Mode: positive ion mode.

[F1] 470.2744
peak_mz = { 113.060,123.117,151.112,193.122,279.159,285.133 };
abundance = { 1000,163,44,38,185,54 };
Ion C24H40NO8+, likely [M+NH4]+ of C24H36O8; structure open. Confidence 0.92. Retention 328 s.

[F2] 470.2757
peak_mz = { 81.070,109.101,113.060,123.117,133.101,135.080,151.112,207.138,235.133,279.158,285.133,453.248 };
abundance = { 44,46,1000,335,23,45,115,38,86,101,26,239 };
Ion C24H40NO8+, likely [M+NH4]+ of C24H36O8; structure open. Confidence 0.92. Retention 330 s.

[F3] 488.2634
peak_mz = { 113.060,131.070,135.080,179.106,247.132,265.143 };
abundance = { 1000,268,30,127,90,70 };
Ion C27H38NO7+, likely [M+NH4]+ of C27H34O7; structure open. Likely class: Benzene and substituted derivatives. Confidence 0.98. Retention 323 s.

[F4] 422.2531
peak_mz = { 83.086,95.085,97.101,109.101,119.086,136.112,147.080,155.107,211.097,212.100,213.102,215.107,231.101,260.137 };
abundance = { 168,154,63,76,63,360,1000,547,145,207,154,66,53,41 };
The ion is C23H36NO6+. Confidence 0.95. Retention 325 s.

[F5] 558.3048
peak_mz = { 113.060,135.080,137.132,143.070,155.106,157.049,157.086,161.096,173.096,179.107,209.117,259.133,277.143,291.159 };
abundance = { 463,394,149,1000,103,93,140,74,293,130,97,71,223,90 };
Ion C31H44NO8+, likely [M+NH4]+ of C31H40O8; structure open. Likely class: Benzene and substituted derivatives. Confidence 0.91. Retention 313 s.
Candidates for C31H40O8 [M+NH4]+, with the chance of each: C=C(C)C(=O)OCC(O)COc1ccc(C(C)(C)c2ccc(OCC(COC(=O)C(=C)C)OCC)cc2)cc1 (in silico): 0.16; C=C(C)C(=O)OCC(O)COc1c(C)cc(Cc2cc(C)c(OCC(O)COC(=O)C(=C)C)c(C)c2)cc1C: 0.07; none of these: 0.77

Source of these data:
Organism: Homo sapiens
Instrument: Q Exactive
Preparation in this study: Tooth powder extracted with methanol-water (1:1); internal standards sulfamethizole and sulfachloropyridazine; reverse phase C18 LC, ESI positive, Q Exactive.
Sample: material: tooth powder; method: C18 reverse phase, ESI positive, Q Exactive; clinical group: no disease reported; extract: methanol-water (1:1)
Title: phase2 1000 teeth
